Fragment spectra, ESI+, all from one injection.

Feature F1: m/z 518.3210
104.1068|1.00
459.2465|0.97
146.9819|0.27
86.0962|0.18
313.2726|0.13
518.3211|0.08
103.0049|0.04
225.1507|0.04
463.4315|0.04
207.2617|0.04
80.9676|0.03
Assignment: C24H50NO7P, seen as [M+Na]+: LPC 16:0. It comes off at 7.2 min.
Peak assignments: 518.3211: C24H50NNaO7P+ precursor; 459.2465: C21H41NaO7P+ loss of C3H9N; 313.2726: C19H37O3+; 146.9819: C2H5NaO4P+; 104.1068: C5H14NO+; 86.0962: C5H12N+

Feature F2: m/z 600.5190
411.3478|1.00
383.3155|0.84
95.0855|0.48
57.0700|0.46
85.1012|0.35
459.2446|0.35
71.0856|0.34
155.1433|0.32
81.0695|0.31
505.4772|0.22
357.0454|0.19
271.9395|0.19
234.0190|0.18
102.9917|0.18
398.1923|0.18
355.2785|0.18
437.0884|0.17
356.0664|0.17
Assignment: triacylglycerol; TG 32:0; C35H66O6; [M+NH4]+. It comes off at 7.2 min.
Peak assignments: 411.3478: C25H47O4+; 383.3155: C23H43O4+; 155.1433: C10H19O+; 95.0855: C7H11+; 85.1012: C6H13+; 81.0695: C6H9+; 71.0856: C5H11+; 57.0700: C4H9+

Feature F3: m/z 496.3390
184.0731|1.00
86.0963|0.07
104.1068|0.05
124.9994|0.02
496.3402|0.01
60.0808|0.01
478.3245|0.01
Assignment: LPC 16:0, C24H50NO7P, [M+H]+; lysophosphatidylcholine by its class-specific fragments. It comes off at 6.9 min.
Peak assignments: 496.3402: C24H51NO7P+ precursor; 184.0731: C5H15NO4P+; 104.1068: C5H14NO+; 86.0963: C5H12N+

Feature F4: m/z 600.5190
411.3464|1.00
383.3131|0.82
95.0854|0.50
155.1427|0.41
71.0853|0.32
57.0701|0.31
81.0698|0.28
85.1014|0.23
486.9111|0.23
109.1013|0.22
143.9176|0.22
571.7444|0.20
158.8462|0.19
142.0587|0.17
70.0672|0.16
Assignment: The ion is C35H70NO6+. Confidence 1.00. It comes off at 7.3 min.
Peak assignments: 411.3464: C25H47O4+; 383.3131: C23H43O4+; 155.1427: C10H19O+; 109.1013: C8H13+; 95.0854: C7H11+; 85.1014: C6H13+; 81.0698: C6H9+; 71.0853: C5H11+; 57.0701: C4H9+

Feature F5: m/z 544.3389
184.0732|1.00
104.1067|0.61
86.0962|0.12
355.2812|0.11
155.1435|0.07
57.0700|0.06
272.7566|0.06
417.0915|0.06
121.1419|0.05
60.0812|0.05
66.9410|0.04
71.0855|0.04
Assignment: LPC 20:4, C28H50NO7P, [M+H]+; lysophosphatidylcholine by its class-specific fragments. It comes off at 6.9 min.
Peak assignments: 184.0732: C5H15NO4P+; 155.1435: C10H19O+; 104.1067: C5H14NO+; 86.0962: C5H12N+; 71.0855: C5H11+; 60.0812: C3H10N+; 57.0700: C4H9+

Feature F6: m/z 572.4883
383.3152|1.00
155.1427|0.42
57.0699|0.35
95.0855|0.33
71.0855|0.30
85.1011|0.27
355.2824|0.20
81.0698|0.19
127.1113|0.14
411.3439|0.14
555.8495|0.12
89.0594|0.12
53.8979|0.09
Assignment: Lipid: TG 30:0 (C33H62O6, [M+NH4]+). It comes off at 6.6 min.
Peak assignments: 383.3152: C23H43O4+; 355.2824: C21H39O4+; 155.1427: C10H19O+; 127.1113: C8H15O+; 95.0855: C7H11+; 85.1011: C6H13+; 81.0698: C6H9+; 71.0855: C5H11+; 57.0699: C4H9+

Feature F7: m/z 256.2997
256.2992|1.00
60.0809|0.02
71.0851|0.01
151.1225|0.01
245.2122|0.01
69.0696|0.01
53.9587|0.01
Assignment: The ion is C17H38N+. Confidence 1.00. It comes off at 6.7 min.
Peak assignments: 256.2992: C17H38N+ precursor; 71.0851: C5H11+; 69.0696: C5H9+; 60.0809: C3H10N+

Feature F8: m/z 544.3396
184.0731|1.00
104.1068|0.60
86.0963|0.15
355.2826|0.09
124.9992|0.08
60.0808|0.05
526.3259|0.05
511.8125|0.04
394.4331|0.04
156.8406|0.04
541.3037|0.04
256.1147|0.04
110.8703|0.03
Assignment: lysophosphatidylcholine; LPC 20:4; C28H50NO7P; [M+H]+. Double-bond position and branching are not determined. It comes off at 6.7 min.
Peak assignments: 526.3259: C28H49NO6P+ loss of H2O; 355.2826: C21H39O4+; 184.0731: C5H15NO4P+; 124.9992: C2H6O4P+; 104.1068: C5H14NO+; 86.0963: C5H12N+; 60.0808: C3H10N+

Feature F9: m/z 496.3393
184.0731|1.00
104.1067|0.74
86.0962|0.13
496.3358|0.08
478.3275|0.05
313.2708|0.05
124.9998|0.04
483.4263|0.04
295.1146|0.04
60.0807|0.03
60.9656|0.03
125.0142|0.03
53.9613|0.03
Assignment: [M+H]+ of LPC 16:0, C24H50NO7P (rule-based lipid annotation). It comes off at 7.3 min.
Peak assignments: 496.3358: C24H51NO7P+ precursor; 478.3275: C24H49NO6P+ loss of H2O; 184.0731: C5H15NO4P+; 124.9998: C2H6O4P+; 104.1067: C5H14NO+; 86.0962: C5H12N+

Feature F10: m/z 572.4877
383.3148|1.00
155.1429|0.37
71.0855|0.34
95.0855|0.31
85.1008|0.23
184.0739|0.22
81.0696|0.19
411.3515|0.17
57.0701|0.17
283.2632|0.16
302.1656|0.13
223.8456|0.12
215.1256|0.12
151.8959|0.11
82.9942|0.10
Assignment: Lipid: TG 30:0 (C33H62O6, [M+NH4]+). Only the total of carbons and double bonds is known. It comes off at 6.9 min.
Peak assignments: 383.3148: C23H43O4+; 283.2632: C18H35O2+; 155.1429: C10H19O+; 95.0855: C7H11+; 85.1008: C6H13+; 81.0696: C6H9+; 71.0855: C5H11+; 57.0701: C4H9+

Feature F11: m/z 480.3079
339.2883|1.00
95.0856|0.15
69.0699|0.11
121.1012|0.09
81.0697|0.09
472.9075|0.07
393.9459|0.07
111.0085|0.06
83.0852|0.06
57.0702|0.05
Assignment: Level 3: LPE 18:1 | C23H46NO7P | [M+H]+. It comes off at 7.3 min.
Peak assignments: 339.2883: C21H39O3+; 121.1012: C9H13+; 95.0856: C7H11+; 83.0852: C6H11+; 81.0697: C6H9+; 69.0699: C5H9+; 57.0702: C4H9+

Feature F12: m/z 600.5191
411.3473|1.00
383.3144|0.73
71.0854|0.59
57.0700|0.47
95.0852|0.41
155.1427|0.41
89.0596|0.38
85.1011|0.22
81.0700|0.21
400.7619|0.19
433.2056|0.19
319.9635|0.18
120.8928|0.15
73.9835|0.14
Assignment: Lipid: TG 32:0 (C35H66O6, [M+NH4]+). It comes off at 6.7 min.
Peak assignments: 411.3473: C25H47O4+; 383.3144: C23H43O4+; 155.1427: C10H19O+; 95.0852: C7H11+; 85.1011: C6H13+; 81.0700: C6H9+; 71.0854: C5H11+; 57.0700: C4H9+

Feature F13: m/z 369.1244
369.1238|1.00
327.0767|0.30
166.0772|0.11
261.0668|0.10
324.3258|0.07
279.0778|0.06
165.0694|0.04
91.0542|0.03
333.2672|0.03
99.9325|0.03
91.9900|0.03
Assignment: C21H22O4P+; most likely C21H21O4P as [M+H]+. No structure assigned. Confidence 0.96. It comes off at 6.7 min.
Candidates for C21H21O4P [M+H]+, with the chance of each: Tri-o-tolyl phosphate, Cc1ccccc1OP(=O)(Oc1ccccc1C)Oc1ccccc1C, p=0.30; Tris(4-methylphenyl) phosphate, Cc1ccc(OP(=O)(Oc2ccc(C)cc2)Oc2ccc(C)cc2)cc1, p=0.30; Tri-m-Tolyl Phosphate, Cc1cccc(OP(=O)(Oc2cccc(C)c2)Oc2cccc(C)c2)c1, p=0.10; not listed, p=0.30
Peak assignments: 369.1238: C21H22O4P+ precursor; 327.0767: C18H16O4P+ loss of C3H6; 279.0778: C14H16O4P+ loss of C7H6; 261.0668: C14H14O3P+; 166.0772: C13H10+•; 165.0694: C13H9+; 91.0542: C7H7+

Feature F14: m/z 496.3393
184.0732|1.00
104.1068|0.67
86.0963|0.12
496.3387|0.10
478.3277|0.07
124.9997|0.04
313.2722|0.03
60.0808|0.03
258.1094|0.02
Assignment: Lipid: LPC 16:0 (C24H50NO7P, [M+H]+). It comes off at 7.2 min.
Peak assignments: 496.3387: C24H51NO7P+ precursor; 478.3277: C24H49NO6P+ loss of H2O; 184.0732: C5H15NO4P+; 124.9997: C2H6O4P+; 104.1068: C5H14NO+; 86.0963: C5H12N+

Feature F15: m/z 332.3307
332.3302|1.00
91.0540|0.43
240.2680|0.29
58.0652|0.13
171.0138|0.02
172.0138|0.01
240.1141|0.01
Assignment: Benzyl-dimethyl-tetradecylammonium, CCCCCCCCCCCCCC[N+](C)(C)Cc1ccccc1 or a close isomer (C23H42N, [M]+). Likely class: Benzene and substituted derivatives. Confidence 0.96. It comes off at 6.5 min.
Candidates for C23H42N [M]+, with the chance of each: Benzyl-dimethyl-tetradecylammonium, CCCCCCCCCCCCCC[N+](C)(C)Cc1ccccc1, p=0.96; not listed, p=0.04
Peak assignments: 332.3302: C23H42N+ precursor; 240.2680: C16H34N+ loss of C7H8; 91.0540: C7H7+; 58.0652: C3H8N+

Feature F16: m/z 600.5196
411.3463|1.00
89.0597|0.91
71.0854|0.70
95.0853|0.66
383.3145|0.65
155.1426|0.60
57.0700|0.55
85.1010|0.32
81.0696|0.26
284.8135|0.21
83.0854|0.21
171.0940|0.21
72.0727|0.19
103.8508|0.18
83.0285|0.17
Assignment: [M+NH4]+ of TG 32:0, C35H66O6 (rule-based lipid annotation). Only the total of carbons and double bonds is known. It comes off at 6.6 min.
Peak assignments: 411.3463: C25H47O4+; 383.3145: C23H43O4+; 155.1426: C10H19O+; 95.0853: C7H11+; 85.1010: C6H13+; 83.0854: C6H11+; 81.0696: C6H9+; 71.0854: C5H11+; 57.0700: C4H9+

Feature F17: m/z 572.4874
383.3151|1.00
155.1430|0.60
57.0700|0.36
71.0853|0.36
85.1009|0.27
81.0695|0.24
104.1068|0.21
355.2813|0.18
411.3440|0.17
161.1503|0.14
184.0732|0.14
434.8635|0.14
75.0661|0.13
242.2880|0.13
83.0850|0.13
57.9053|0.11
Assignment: The ion is C33H66NO6+. Confidence 1.00. It comes off at 7.1 min.
Peak assignments: 383.3151: C23H43O4+; 184.0732: C9H12O4+•; 155.1430: C10H19O+; 85.1009: C6H13+; 83.0850: C6H11+; 81.0695: C6H9+; 71.0853: C5H11+; 57.0700: C4H9+

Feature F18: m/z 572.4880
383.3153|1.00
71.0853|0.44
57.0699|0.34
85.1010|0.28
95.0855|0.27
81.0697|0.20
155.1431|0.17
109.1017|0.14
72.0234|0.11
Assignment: Level 3: TG 30:0 | C33H62O6 | [M+NH4]+. It comes off at 6.7 min.
Peak assignments: 383.3153: C23H43O4+; 155.1431: C10H19O+; 109.1017: C8H13+; 95.0855: C7H11+; 85.1010: C6H13+; 81.0697: C6H9+; 71.0853: C5H11+; 57.0699: C4H9+

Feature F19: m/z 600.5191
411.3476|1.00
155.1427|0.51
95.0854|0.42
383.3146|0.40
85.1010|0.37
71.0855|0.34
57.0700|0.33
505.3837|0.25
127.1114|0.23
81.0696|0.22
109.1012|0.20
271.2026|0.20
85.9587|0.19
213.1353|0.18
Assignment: Level 3: TG 32:0 | C35H66O6 | [M+NH4]+. It comes off at 7.0 min.
Peak assignments: 411.3476: C25H47O4+; 383.3146: C23H43O4+; 155.1427: C10H19O+; 127.1114: C8H15O+; 109.1012: C8H13+; 95.0854: C7H11+; 85.1010: C6H13+; 81.0696: C6H9+; 71.0855: C5H11+; 57.0700: C4H9+

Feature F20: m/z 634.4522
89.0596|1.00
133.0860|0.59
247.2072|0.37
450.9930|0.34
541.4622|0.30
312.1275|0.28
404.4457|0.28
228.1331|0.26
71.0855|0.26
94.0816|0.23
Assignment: The ion is C33H64NO10+. Confidence 0.97. It comes off at 6.4 min.
Peak assignments: 312.1275: C11H22NO9+; 133.0860: C6H13O3+; 89.0596: C4H9O2+; 71.0855: C5H11+

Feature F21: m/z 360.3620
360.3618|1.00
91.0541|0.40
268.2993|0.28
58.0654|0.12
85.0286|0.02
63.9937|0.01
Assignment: Cetalkonium, CCCCCCCCCCCCCCCC[N+](C)(C)Cc1ccccc1 or a close isomer (C25H46N, [M]+). Confidence 0.97. It comes off at 7.2 min.
Candidates for C25H46N [M]+, with the chance of each: Cetalkonium, CCCCCCCCCCCCCCCC[N+](C)(C)Cc1ccccc1, p=0.97; not listed, p=0.03
Peak assignments: 360.3618: C25H46N+ precursor; 268.2993: C18H38N+ loss of C7H8; 91.0541: C7H7+; 58.0654: C3H8N+

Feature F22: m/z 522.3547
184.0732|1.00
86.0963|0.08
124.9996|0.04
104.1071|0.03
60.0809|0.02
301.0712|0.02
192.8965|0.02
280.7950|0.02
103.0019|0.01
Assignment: LPC 18:1, C26H52NO7P, [M+H]+; lysophosphatidylcholine by its class-specific fragments. It comes off at 7.2 min.
Peak assignments: 184.0732: C5H15NO4P+; 86.0963: C5H12N+

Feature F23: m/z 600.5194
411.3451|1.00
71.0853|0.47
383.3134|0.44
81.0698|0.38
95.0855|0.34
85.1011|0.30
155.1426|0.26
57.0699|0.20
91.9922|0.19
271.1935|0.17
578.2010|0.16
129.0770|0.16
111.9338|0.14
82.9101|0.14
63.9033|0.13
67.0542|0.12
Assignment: triacylglycerol; TG 32:0; C35H66O6; [M+NH4]+. It comes off at 6.8 min.
Peak assignments: 411.3451: C25H47O4+; 383.3134: C23H43O4+; 271.1935: C18H25NO+•; 155.1426: C10H19O+; 95.0855: C7H11+; 85.1011: C6H13+; 81.0698: C6H9+; 71.0853: C5H11+; 67.0542: C5H7+; 57.0699: C4H9+

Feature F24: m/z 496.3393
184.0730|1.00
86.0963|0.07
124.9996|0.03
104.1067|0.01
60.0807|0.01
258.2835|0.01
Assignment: The ion is C24H51NO7P+. Confidence 0.99. It comes off at 6.8 min.
Peak assignments: 184.0730: C5H15NO4P+; 86.0963: C5H12N+

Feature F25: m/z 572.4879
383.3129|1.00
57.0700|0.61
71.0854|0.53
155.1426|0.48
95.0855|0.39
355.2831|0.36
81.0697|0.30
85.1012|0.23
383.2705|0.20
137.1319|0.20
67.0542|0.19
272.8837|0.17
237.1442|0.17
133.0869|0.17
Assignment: [M+NH4]+ of TG 30:0, C33H62O6 (rule-based lipid annotation). Only the total of carbons and double bonds is known. It comes off at 7.3 min.
Peak assignments: 355.2831: C21H39O4+; 155.1426: C10H19O+; 137.1319: C10H17+; 95.0855: C7H11+; 85.1012: C6H13+; 81.0697: C6H9+; 71.0854: C5H11+; 67.0542: C5H7+; 57.0700: C4H9+

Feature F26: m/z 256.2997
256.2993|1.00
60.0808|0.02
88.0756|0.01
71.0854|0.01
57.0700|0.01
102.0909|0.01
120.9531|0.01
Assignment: The ion is C17H38N+. Confidence 1.00. It comes off at 6.5 min.
Peak assignments: 256.2993: C17H38N+ precursor; 71.0854: C5H11+; 60.0808: C3H10N+; 57.0700: C4H9+

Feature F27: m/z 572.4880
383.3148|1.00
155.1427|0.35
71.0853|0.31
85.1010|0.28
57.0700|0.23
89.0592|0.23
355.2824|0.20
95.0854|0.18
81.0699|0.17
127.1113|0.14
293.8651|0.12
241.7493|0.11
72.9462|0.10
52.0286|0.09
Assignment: Lipid: TG 30:0 (C33H62O6, [M+NH4]+). It comes off at 6.5 min.
Peak assignments: 383.3148: C23H43O4+; 355.2824: C21H39O4+; 155.1427: C10H19O+; 127.1113: C8H15O+; 95.0854: C7H11+; 85.1010: C6H13+; 81.0699: C6H9+; 71.0853: C5H11+; 57.0700: C4H9+

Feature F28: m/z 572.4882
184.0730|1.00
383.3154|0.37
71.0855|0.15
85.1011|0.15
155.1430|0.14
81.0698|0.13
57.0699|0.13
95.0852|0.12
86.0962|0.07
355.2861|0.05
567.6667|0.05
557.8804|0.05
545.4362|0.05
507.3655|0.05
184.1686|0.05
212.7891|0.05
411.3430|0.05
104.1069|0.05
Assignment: [M+NH4]+ of TG 30:0, C33H62O6 (rule-based lipid annotation). It comes off at 6.8 min.
Peak assignments: 383.3154: C23H43O4+; 184.1686: C11H22NO+; 155.1430: C10H19O+; 95.0852: C7H11+; 85.1011: C6H13+; 81.0698: C6H9+; 71.0855: C5H11+; 57.0699: C4H9+

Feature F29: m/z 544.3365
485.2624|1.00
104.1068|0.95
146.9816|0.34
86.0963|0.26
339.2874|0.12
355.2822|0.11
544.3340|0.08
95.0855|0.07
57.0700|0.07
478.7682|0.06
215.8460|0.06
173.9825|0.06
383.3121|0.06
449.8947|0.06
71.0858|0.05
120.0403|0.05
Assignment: [M+Na]+ of LPC 18:1, C26H52NO7P; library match, given at the level the spectrum supports. It comes off at 7.3 min.
Peak assignments: 544.3340: C26H52NNaO7P+ precursor; 485.2624: C23H43NaO7P+ loss of C3H9N; 146.9816: C2H5NaO4P+; 104.1068: C5H14NO+; 95.0855: C7H11+; 86.0963: C5H12N+

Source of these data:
Organism or sample type: Homo sapiens
Acquired on: Thermo Q Exactive Orbitrap
Time: 24 hours
Method: reversed phase C18, positive mode
Strain: A549
Material: lung cancer cells
Genotype: wild type
Sample: treatment: 10pc FBS and [U-13C6] glucose
Dataset: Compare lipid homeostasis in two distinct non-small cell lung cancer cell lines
